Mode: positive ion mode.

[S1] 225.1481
83.0415:3.4
87.0382:3.8
95.0822:3.4
99.0422:11.6 [C5H7O2+ (C8H14O lost)]
99.0754:5.0
109.0959:4.7
121.0848:5.6 [C5H13O3+ (C8H8 lost)]
123.0797:6.5 [C8H11O+ (C5H10O2 lost)]
125.0123:3.4
125.0886:5.6
127.1110:7.6 [C8H15O+ (C5H6O2 lost)]
133.0964:4.0
135.1153:3.4
137.0959:17.3 [C9H13O+ (C4H8O2 lost)]
138.0955:3.5
139.9568:2.8
145.0994:10.4 [C11H13+ (C2H8O3 lost)]
147.1161:11.3 [C11H15+ (C2H6O3 lost)]
149.0960:12.6 [C10H13O+ (C3H8O2 lost)]
149.1262:3.8
151.0748:2.9
163.1067:4.8
165.1275:7.0 [C11H17O+ (C2H4O2 lost)]
167.1080:2.9
173.0921:3.4
174.0789:4.4
181.1261:2.8
189.0914:2.9
206.1171:3.4
207.0578:3.2
207.0995:3.1
207.1390:100.0 [C13H19O2+ (H2O lost)]
208.1264:5.0
208.1504:3.8
209.1510:18.9
225.1475:27.2 [precursor]
-> Ion C13H21O3+, likely [M+H]+ of C13H20O3; structure open. (p = 0.79). RT = 170 s

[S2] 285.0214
108.0420:7.9
130.0143:2.2
156.0100:100.0 [C6H6NO2S+ (*S(=O)(=O)c1ccc(N)cc1)]
157.0135:7.4
158.0074:2.5
283.1507:3.1
285.0213:52.9 [precursor]
-> Best structure, with high confidence: Sulfachloropyridazine, Nc1ccc(S(=O)(=O)Nc2ccc(Cl)nn2)cc1 (C10H9ClN4O2S, [M+H]+). (p = 0.90). RT = 158 s.
Ranked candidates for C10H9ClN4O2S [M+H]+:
- Sulfachloropyridazine, Nc1ccc(S(=O)(=O)Nc2ccc(Cl)nn2)cc1 90%
- Sulfaclozine, Nc1ccc(S(=O)(=O)Nc2cncc(Cl)n2)cc1 4%
- something else 6%

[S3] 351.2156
125.0980:1.3
139.0425:1.6
152.0342:1.3
155.1053:1.8
156.0827:4.7
167.0700:2.3 [C9H11O3+ (C9H21NaO2 lost)]
179.0738:1.7
181.0708:1.6
189.0654:1.3
195.0606:1.4
195.0960:1.8
210.1018:1.2
216.1199:1.5
235.0933:38.5 [C11H16NaO4+ (C7H16O lost)]
247.1335:1.2
251.0932:1.3
251.1233:3.4 [C12H20NaO4+ (C6H12O lost)]
275.1190:1.3
277.0996:2.0
278.1172:1.3
291.1868:1.5
293.1348:8.6 [C14H22NaO5+ (C4H10 lost)]
294.1624:1.3
294.9931:1.3
295.1518:2.9 [C14H24NaO5+ (C4H8 lost)]
317.1670:2.1
318.1488:1.3
332.2304:1.5
333.1531:2.0
333.2227:2.1
334.2163:3.1
335.2021:1.9
349.0778:1.5
349.1623:11.5
349.1968:11.6
351.2154:100.0 [precursor]
-> Composition C18H32NaO5+; not identified further. Another ion of the same compound would help confirm this. (p = 0.90). RT = 179 s

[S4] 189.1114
81.0638:1.7
83.0811:3.0
93.0657:1.2
97.0979:10.9
107.0830:4.8
125.0936:35.0
126.0963:1.9
135.0773:2.9
143.1032:2.5
153.0917:2.6 [C9H13O2+ (2 H2O lost)]
171.1003:49.3 [C9H15O3+ (H2O lost)]
171.1533:1.1
172.0992:1.0
189.1115:100.0 [precursor]
-> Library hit: Azelaic acid; C9H16O4; [M+H]+; O=C(O)CCCCCCCC(=O)O. RT = 168 s

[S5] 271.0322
108.0421:6.7
116.0248:2.4
156.0101:100.0 [C6H6NO2S+ (*S(=O)(=O)c1ccc(N)cc1)]
157.0126:10.3
158.0055:2.2
271.0319:51.7 [precursor]
-> Level 2: sulfamethizole | C9H10N4O2S2 | [M+H]+ | Nc1ccc(S(=O)(=O)Nc2nnc(C)s2)cc1 Stereochemistry is not determined. RT = 145 s

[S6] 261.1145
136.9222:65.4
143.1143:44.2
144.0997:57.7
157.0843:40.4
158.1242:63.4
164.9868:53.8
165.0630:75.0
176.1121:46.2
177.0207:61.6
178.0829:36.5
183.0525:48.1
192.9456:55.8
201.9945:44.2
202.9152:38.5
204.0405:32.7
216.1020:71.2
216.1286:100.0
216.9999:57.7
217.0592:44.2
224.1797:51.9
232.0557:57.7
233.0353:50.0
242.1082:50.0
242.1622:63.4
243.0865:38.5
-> No confident match or formula. RT = 51 s

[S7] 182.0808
119.0455:7.6
123.0424:23.0 [C7H7O2+ (C2H5NO lost)]
136.0731:100.0
137.0587:2.8
137.0775:8.6
147.0438:17.0 [C9H7O2+ (H2O + NH3 lost)]
154.0500:2.9
159.9644:3.2
165.0536:97.4 [C9H9O3+ (NH3 lost)]
166.0588:3.6
182.0807:61.5 [precursor]
-> Putatively Tyrosine (C9H11NO3, [M+H]+): NC(Cc1ccc(O)cc1)C(=O)O. RT = 21 s

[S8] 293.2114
81.0652:3.8
95.0815:4.7
97.0622:5.6
107.0820:11.5
109.0630:4.3 [C7H9O+ (C11H20O2 lost)]
121.1006:5.9 [C9H13+ (C9H16O3 lost)]
125.0945:4.1 [C8H13O+ (C10H16O2 lost)]
127.1094:4.7
133.0974:9.7
137.0960:4.4 [C9H13O+ (C9H16O2 lost)]
145.0998:6.4 [C11H13+ (C7H16O3 lost)]
147.1171:6.2 [C11H15+ (C7H14O3 lost)]
149.0945:7.1 [C10H13O+ (C8H16O2 lost)]
151.1128:6.9 [C10H15O+ (C8H14O2 lost)]
155.1044:5.0 [C9H15O2+ (C9H14O lost)]
161.1339:4.1
163.1122:5.8 [C11H15O+ (C7H14O2 lost)]
165.1249:3.7
171.1039:5.0
177.1231:3.4
181.1183:4.3
189.1086:3.9
191.1070:4.3 [C12H15O2+ (C6H14O lost)]
197.1178:3.9
209.1170:19.8 [C12H17O3+ (C6H12 lost)]
223.1334:3.9
229.1958:6.2 [C17H25+ (CH2O2 + H2O lost)]
233.1515:3.4
239.1799:4.6 [C18H23+ (3 H2O lost)]
247.2024:9.5 [C17H27O+ (CH2O2 lost)]
257.1912:8.8 [C18H25O+ (2 H2O lost)]
258.1939:6.2
275.2017:100.0 [C18H27O2+ (H2O lost)]
276.2030:19.5
277.1774:4.1 [C17H25O3+ (CH4 lost)]
293.2122:33.6 [precursor]
-> Composition C18H29O3+; not identified further. (p = 0.99). RT = 196 s

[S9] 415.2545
89.0568:40.9
131.0676:5.9
133.0837:100.0 [C6H13O3+ (*CCOCCOCCO)]
134.0847:4.3
177.1122:52.2 [C8H17O4+ (*CCOCCOCCOCCO)]
178.1142:2.5
178.9930:2.1
216.0921:2.0
221.1433:12.1
222.1545:2.9
247.0815:2.4
255.0292:2.5
263.0912:2.3
265.1641:6.2 [C12H25O6+ (*CCOCCOCCOCCOCCOCCO)]
283.1742:3.6 [C12H27O7+ (*OCCOCCOCCOCCOCCOCCO)]
309.1895:2.8 [C14H29O7+ (*CCOCCOCCOCCOCCOCCOCCO)]
327.2039:5.8
355.1243:3.7
371.2305:2.7
413.2136:9.0
415.2540:57.8 [precursor]
-> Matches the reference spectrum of Nonaethylene glycol. Formula C18H38O10, ion [M+H]+, structure OCCOCCOCCOCCOCCOCCOCCOCCOCCO. RT = 147 s

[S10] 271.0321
108.0407:11.4
116.0223:2.8
156.0102:100.0 [C6H6NO2S+ (*S(=O)(=O)c1ccc(N)cc1)]
157.0133:12.3
158.0041:3.5
271.0317:41.3 [precursor]
-> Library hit: sulfamethizole; C9H10N4O2S2; [M+H]+; Cc1nnc(NS(=O)(=O)c2ccc(N)cc2)s1. RT = 146 s

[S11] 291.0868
123.0412:30.7
124.0473:4.5
139.0371:100.0 [C7H7O3+ (C8H8O3 lost)]
140.0410:6.6
147.0432:11.1 [C9H7O2+ (C6H8O4 lost)]
161.0603:3.9 [C10H9O2+ (C5H6O4 lost)]
165.0539:26.2 [C9H9O3+ (C6H6O3 lost)]
166.0565:2.4
169.0512:3.1
176.0548:2.5
179.0709:2.1 [C10H11O3+ (C5H4O3 lost)]
207.0652:8.6 [C11H11O4+ (C4H4O2 lost)]
208.0659:3.1
258.0439:2.1
291.0869:37.8 [precursor]
-> Level 2: epicatechin | C15H14O6 | [M+H]+ | Oc1cc(O)c2c(c1)OC(c1ccc(O)c(O)c1)C(O)C2 Could also be 3`,4,4`,5,7-Pentahydroxyflavan (Oc1cc(O)c2c(c1)OC(c1ccc(O)c(O)c1)CC2O). RT = 127 s

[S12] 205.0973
105.0338:3.3
118.0618:3.3
132.0793:5.8 [C9H10N+ (C2H3NO2 lost)]
133.0982:3.0
144.0787:2.5 [C10H10N+ (CH3NO2 lost)]
146.0610:29.6 [C9H8NO+ (C2H5NO lost)]
159.0905:9.5 [C10H11N2+ (CH2O2 lost)]
161.0860:3.9
169.0871:2.6
170.0658:4.1
171.0583:2.1
180.0553:3.0
183.9780:2.5
184.9847:3.0
188.0712:100.0 [C11H10NO2+ (NH3 lost)]
197.0067:4.3
205.0969:11.2 [precursor]
-> Putatively Tryptophan (C11H12N2O2, [M+H]+): C(c1c[nH]c2ccccc12)C(N)C(=O)O The isomer O=C(O)CNCc1c[nH]c2ccccc12 fits about as well. RT = 74 s

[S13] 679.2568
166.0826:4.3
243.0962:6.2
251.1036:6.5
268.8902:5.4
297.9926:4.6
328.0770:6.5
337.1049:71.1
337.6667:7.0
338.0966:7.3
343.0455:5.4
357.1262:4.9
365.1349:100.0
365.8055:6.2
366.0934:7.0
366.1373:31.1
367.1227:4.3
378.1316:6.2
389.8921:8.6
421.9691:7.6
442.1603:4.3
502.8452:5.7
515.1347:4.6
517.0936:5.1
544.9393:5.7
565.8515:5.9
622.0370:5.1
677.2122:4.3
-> Not annotated. RT = 35 s

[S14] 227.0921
99.0451:2.6
109.0621:2.3
131.0459:2.9
135.0792:2.9
140.0445:20.0
149.0603:5.4 [C9H9O2+ (C2H6O3 lost)]
151.1065:3.2
153.0951:2.8
155.0690:69.1 [C8H11O3+ (C3H4O2 lost)]
156.0748:8.2
167.0678:3.8
169.1196:3.6
173.0804:8.6 [C8H13O4+ (C3H2O lost)]
181.0492:100.0 [C9H9O4+ (C2H6O lost)]
181.0876:5.2
182.0556:4.5
209.0815:25.8 [C11H13O4+ (H2O lost)]
210.0828:2.6
211.1025:3.2
211.1336:3.3
227.0918:80.0 [precursor]
-> Ion C11H15O5+, likely [M+H]+ of C11H14O5; structure open. (p = 0.95). RT = 142 s.
Ranked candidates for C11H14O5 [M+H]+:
- COc1cc(C(=O)CCO)cc(OC)c1O 40%
- something else 60%

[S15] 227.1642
85.0611:3.2
93.0688:2.9
95.0842:2.1
99.0409:6.4
99.0771:3.0
109.0989:19.2
121.0991:3.5
123.0779:14.4
125.0941:10.8 [C8H13O+ (C5H10O2 lost)]
127.0740:5.5 [C7H11O2+ (C6H12O lost)]
127.1100:44.3 [C8H15O+ (C5H8O2 lost)]
128.1160:2.9
133.0981:7.9
149.0607:2.1
149.1319:8.1 [C11H17+ (C2H6O3 lost)]
151.1100:26.8 [C10H15O+ (C3H8O2 lost)]
152.1149:2.4
153.0896:3.1
167.1426:9.4 [C11H19O+ (C2H4O2 lost)]
169.1221:7.6 [C10H17O2+ (C3H6O lost)]
173.1306:9.2 [C13H17+ (3 H2O lost)]
191.1427:17.1 [C13H19O+ (2 H2O lost)]
192.1461:2.4
209.1532:100.0 [C13H21O2+ (H2O lost)]
210.1571:10.0
227.1644:45.2 [precursor]
-> Ion C13H23O3+, likely [M+H]+ of C13H22O3; structure open. (p = 0.88). RT = 165 s.
Ranked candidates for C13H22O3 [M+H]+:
- 6,6-dimethyl-2,5,10-undecanetrione, CC(=O)CCCC(C)(C)C(=O)CCC(C)=O 19%
- something else 81%

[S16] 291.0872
95.0469:2.6
101.0544:2.1
123.0414:40.7
124.0463:7.1
127.0370:2.1 [C6H7O3+ (C9H8O3 lost)]
130.0469:2.8
139.0368:100.0 [C7H7O3+ (C8H8O3 lost)]
140.0414:7.8
147.0417:16.3 [C9H7O2+ (C6H8O4 lost)]
151.0696:2.0
155.0281:2.0
161.0600:8.8 [C10H9O2+ (C5H6O4 lost)]
162.0664:2.1
163.0364:3.4
165.0541:27.6 [C9H9O3+ (C6H6O3 lost)]
169.0488:9.9 [C8H9O4+ (C7H6O2 lost)]
176.0553:4.5
179.0706:2.6 [C10H11O3+ (C5H4O3 lost)]
189.0551:3.6 [C11H9O3+ (C4H6O3 lost)]
199.0718:2.1
203.0713:2.6
207.0638:14.7 [C11H11O4+ (C4H4O2 lost)]
208.0688:2.8
249.0736:4.2 [C13H13O5+ (C2H2O lost)]
259.1165:7.0
273.0773:6.5 [C15H13O5+ (H2O lost)]
291.0876:37.5 [precursor]
-> C15H14O6, seen as [M+H]+. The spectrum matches epicatechin, Oc1cc(O)c2c(c1)OC(c1ccc(O)c(O)c1)C(O)C2 (MSI level 2). Alternative with the same formula: 3`,4,4`,5,7-Pentahydroxyflavan (Oc1cc(O)c2c(c1)OC(c1ccc(O)c(O)c1)CC2O). RT = 126 s

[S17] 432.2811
89.0551:52.1
118.0791:4.3
131.0728:4.0
133.0834:63.7
151.0363:4.4
172.1375:9.7
177.1140:23.2
178.1096:5.2
181.0522:4.3
194.9727:4.4
211.0708:7.2
216.1567:6.8 [C11H22NO3+]
221.1355:12.2 [C10H21O5+]
233.0787:7.1
237.0745:4.1
254.1674:4.1
256.2011:4.3
259.1386:4.4
263.1337:6.7
281.0872:4.1
299.1397:4.4
303.0931:8.3
304.0947:4.1
309.1887:9.9
320.1171:4.4
321.0854:4.0
344.1967:4.8
371.2304:4.9
384.1088:6.9
415.2546:100.0 [C18H39O10+ (NH3 lost)]
416.2596:17.8
417.2708:9.5
430.1465:4.7
430.1758:4.4
430.2429:5.3
432.2775:32.2 [precursor]
-> Composition C18H42NO10+; not identified further. Another ion of the same compound would help confirm this. (p = 0.98). RT = 147 s

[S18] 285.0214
108.0421:8.3
130.0133:3.0
156.0100:100.0 [C6H6NO2S+ (*S(=O)(=O)c1ccc(N)cc1)]
157.0128:7.7
158.0046:2.3
285.0214:44.2 [precursor]
-> Best structure, with high confidence: Sulfachloropyridazine, Nc1ccc(S(=O)(=O)Nc2ccc(Cl)nn2)cc1 (C10H9ClN4O2S, [M+H]+). (p = 0.90). RT = 157 s.
Ranked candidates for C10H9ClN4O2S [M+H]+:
- Sulfachloropyridazine, Nc1ccc(S(=O)(=O)Nc2ccc(Cl)nn2)cc1 90%
- Sulfaclozine, Nc1ccc(S(=O)(=O)Nc2cncc(Cl)n2)cc1 4%
- something else 6%

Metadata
Source: Homo sapiens
Acquired on: maXis
Clinical group: healthy
Material: skin
Data set: DrugMetabolism
Repository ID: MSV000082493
